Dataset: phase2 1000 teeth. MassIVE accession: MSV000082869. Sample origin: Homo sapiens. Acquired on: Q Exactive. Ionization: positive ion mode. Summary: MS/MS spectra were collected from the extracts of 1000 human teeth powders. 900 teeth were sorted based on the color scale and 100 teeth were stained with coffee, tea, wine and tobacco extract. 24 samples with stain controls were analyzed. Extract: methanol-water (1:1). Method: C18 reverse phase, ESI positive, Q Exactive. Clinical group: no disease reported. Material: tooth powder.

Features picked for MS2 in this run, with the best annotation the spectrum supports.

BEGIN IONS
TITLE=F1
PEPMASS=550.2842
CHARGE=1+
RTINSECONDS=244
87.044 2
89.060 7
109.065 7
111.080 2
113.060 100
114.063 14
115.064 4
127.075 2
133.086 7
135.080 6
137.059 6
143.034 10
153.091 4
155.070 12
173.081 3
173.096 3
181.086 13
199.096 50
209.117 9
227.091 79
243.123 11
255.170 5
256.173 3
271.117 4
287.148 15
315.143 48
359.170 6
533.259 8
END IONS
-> Likely formula C25H40O12 ([M+NH4]+, ion C25H44NO12+).
Peaks:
- m/z 533.259 C25H41O12+
- m/z 359.170 C17H27O8+
- m/z 315.143 C15H23O7+
- m/z 287.148 C14H23O6+
- m/z 271.117 C13H19O6+
- m/z 243.123 C12H19O5+
- m/z 227.091 C11H15O5+
- m/z 209.117 C12H17O3+
- m/z 199.096 C10H15O4+
- m/z 181.086 C10H13O3+
- m/z 155.070 C8H11O3+
- m/z 153.091 C9H13O2+
- m/z 143.034 C6H7O4+
- m/z 137.059 C8H9O2+
- m/z 135.080 C9H11O+
- m/z 133.086 C6H13O3+
- m/z 113.060 C6H9O2+
- m/z 109.065 C7H9O+
- m/z 89.060 C4H9O2+

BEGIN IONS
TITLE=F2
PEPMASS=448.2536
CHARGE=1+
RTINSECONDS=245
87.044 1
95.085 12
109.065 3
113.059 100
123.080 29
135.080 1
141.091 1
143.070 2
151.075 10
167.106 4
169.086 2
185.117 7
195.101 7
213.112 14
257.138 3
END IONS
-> Likely formula C21H34O9 ([M+NH4]+, ion C21H38NO9+).
Peaks:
- m/z 213.112 C11H17O4+
- m/z 195.101 C11H15O3+
- m/z 185.117 C10H17O3+
- m/z 167.106 C10H15O2+
- m/z 151.075 C9H11O2+
- m/z 123.080 C8H11O+
- m/z 113.059 C6H9O2+
- m/z 95.085 C7H11+

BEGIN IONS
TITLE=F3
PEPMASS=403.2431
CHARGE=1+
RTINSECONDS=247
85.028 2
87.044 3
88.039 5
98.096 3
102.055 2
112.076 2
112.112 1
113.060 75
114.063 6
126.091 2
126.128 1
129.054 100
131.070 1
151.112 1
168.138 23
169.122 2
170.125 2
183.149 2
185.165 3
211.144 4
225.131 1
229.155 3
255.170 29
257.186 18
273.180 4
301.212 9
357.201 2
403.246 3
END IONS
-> Likely formula C19H34N2O7 ([M+H]+, ion C19H35N2O7+). Likely class: Carboxylic acids and derivatives.
Peaks:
- m/z 403.246 C19H35N2O7+ (precursor)
- m/z 301.212 C15H29N2O4+
- m/z 273.180 C13H25N2O4+
- m/z 257.186 C13H25N2O3+
- m/z 255.170 C13H23N2O3+
- m/z 211.144 C11H19N2O2+
- m/z 168.138 C10H18NO+
- m/z 129.054 C6H9O3+
- m/z 113.060 C6H9O2+
- m/z 88.039 C3H6NO2+

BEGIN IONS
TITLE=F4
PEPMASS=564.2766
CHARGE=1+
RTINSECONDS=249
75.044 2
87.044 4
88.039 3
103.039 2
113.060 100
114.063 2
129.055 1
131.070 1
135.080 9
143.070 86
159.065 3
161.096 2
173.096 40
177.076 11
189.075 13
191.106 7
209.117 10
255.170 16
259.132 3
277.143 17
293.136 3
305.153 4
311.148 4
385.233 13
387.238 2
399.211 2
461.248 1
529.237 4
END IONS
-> Likely formula C29H38O10 ([M+NH4]+, ion C29H42NO10+). Likely class: Benzene and substituted derivatives.
Peaks:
- m/z 311.148 C16H23O6+
- m/z 305.153 C21H21O2+
- m/z 277.143 C16H21O4+
- m/z 209.117 C12H17O3+
- m/z 191.106 C12H15O2+
- m/z 189.075 C8H13O5+
- m/z 177.076 C7H13O5+
- m/z 173.096 C12H13O+
- m/z 143.070 C7H11O3+
- m/z 135.080 C9H11O+
- m/z 113.060 C6H9O2+

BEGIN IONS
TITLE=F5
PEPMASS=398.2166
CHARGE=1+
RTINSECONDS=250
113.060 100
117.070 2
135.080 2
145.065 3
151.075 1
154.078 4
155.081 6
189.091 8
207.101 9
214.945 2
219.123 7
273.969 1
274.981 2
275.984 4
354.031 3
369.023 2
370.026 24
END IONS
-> Ion formula C20H32NO7+; adduct and structure open. Another ion of the same compound would help confirm this.
Peaks:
- m/z 219.123 C10H19O5+
- m/z 207.101 C12H15O3+
- m/z 189.091 C12H13O2+
- m/z 113.060 C6H9O2+

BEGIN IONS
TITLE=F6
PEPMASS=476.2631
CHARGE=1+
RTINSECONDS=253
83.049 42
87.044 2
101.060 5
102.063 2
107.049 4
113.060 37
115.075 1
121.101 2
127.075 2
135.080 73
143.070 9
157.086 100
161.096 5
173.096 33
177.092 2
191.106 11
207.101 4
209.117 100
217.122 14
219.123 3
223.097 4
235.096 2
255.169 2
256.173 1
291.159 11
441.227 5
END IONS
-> Likely formula C26H34O7 ([M+NH4]+, ion C26H38NO7+).
Peaks:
- m/z 441.227 C26H33O6+
- m/z 291.159 C17H23O4+
- m/z 217.122 C14H17O2+
- m/z 209.117 C12H17O3+
- m/z 207.101 C12H15O3+
- m/z 191.106 C12H15O2+
- m/z 173.096 C12H13O+
- m/z 161.096 C11H13O+
- m/z 157.086 C8H13O3+
- m/z 143.070 C7H11O3+
- m/z 135.080 C9H11O+
- m/z 113.060 C6H9O2+
- m/z 107.049 C7H7O+
- m/z 101.060 C5H9O2+
- m/z 83.049 C5H7O+

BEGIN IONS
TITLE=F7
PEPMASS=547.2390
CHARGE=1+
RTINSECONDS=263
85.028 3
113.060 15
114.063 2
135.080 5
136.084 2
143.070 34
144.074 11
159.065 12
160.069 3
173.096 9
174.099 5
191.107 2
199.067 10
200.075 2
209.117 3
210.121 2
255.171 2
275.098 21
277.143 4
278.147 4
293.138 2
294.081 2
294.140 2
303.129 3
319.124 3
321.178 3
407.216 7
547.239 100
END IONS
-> Best formula C32H32F2N2O4 as [M+H]+; not identified further.
Peaks:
- m/z 547.239 C32H33F2N2O4+ (precursor)
- m/z 321.178 C18H23F2N2O+
- m/z 277.143 C16H21O4+
- m/z 173.096 C12H13O+
- m/z 159.065 C7H11O4+
- m/z 143.070 C7H11O3+
- m/z 135.080 C9H11O+
- m/z 113.060 C6H9O2+
- m/z 85.028 C4H5O2+

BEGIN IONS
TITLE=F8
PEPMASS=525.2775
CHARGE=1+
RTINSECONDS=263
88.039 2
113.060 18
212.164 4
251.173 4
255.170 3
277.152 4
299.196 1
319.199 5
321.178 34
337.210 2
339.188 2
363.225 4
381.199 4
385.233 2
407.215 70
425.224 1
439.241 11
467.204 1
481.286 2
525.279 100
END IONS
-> Likely formula C24H42N2O9 ([M+Na]+, ion C24H42N2NaO9+).
Peaks:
- m/z 525.279 C24H42N2NaO9+ (precursor)
- m/z 439.241 C20H36N2NaO7+
- m/z 407.215 C19H32N2NaO6+
- m/z 381.199 C17H30N2NaO6+
- m/z 363.225 C18H32N2NaO4+
- m/z 321.178 C15H26N2NaO4+
- m/z 319.199 C16H28N2NaO3+
- m/z 277.152 C13H22N2NaO3+
- m/z 255.170 C13H23N2O3+
- m/z 251.173 C12H24N2NaO2+
- m/z 212.164 C12H22NO2+
- m/z 113.060 C6H9O2+

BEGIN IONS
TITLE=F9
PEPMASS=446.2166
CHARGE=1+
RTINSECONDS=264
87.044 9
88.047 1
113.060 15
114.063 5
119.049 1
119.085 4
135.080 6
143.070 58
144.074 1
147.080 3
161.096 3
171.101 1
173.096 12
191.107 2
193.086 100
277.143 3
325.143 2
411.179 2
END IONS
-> Likely formula C24H28O7 ([M+NH4]+, ion C24H32NO7+).
Peaks:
- m/z 193.086 C11H13O3+
- m/z 173.096 C12H13O+
- m/z 143.070 C7H11O3+
- m/z 135.080 C9H11O+
- m/z 113.060 C6H9O2+
- m/z 87.044 C4H7O2+
Chance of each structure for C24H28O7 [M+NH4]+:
- C=C(C)C(=O)OCC(O)COc1ccc(C(C)(C)c2ccc(OCC(=O)O)cc2)cc1 (in silico), p=14%
- other, p=86%

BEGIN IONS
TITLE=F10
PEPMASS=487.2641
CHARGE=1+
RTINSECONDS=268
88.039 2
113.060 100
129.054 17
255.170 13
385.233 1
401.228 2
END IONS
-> Ion formula C23H39N2O9+; adduct and structure open. Likely class: Carboxylic acids and derivatives.
Peaks:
- m/z 255.170 C13H23N2O3+
- m/z 129.054 C6H9O3+
- m/z 113.060 C6H9O2+

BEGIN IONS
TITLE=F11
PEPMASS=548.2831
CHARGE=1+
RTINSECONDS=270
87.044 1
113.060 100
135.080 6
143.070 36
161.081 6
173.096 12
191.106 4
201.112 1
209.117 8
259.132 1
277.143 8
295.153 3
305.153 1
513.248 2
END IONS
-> Likely formula C29H38O9 ([M+NH4]+, ion C29H42NO9+).
Peaks:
- m/z 277.143 C16H21O4+
- m/z 209.117 C12H17O3+
- m/z 191.106 C12H15O2+
- m/z 173.096 C12H13O+
- m/z 161.081 C7H13O4+
- m/z 143.070 C7H11O3+
- m/z 135.080 C9H11O+
- m/z 113.060 C6H9O2+
Chance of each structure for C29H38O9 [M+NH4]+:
- C=C(C)C(=O)OCC(O)COc1ccc(C(C)(C)c2ccc(OCC(O)COC(=O)C(C)CO)cc2)cc1 (in silico), p=19%
- other, p=81%

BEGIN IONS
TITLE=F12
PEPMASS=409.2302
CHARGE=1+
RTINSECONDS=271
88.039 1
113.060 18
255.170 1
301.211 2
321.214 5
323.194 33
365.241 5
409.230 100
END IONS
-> Likely formula C19H34N2O6 ([M+Na]+, ion C19H34N2NaO6+). Likely class: Carboxylic acids and derivatives.
Peaks:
- m/z 409.230 C19H34N2NaO6+ (precursor)
- m/z 365.241 C18H34N2NaO4+
- m/z 323.194 C15H28N2NaO4+
- m/z 321.214 C16H30N2NaO3+
- m/z 255.170 C13H23N2O3+
- m/z 113.060 C6H9O2+
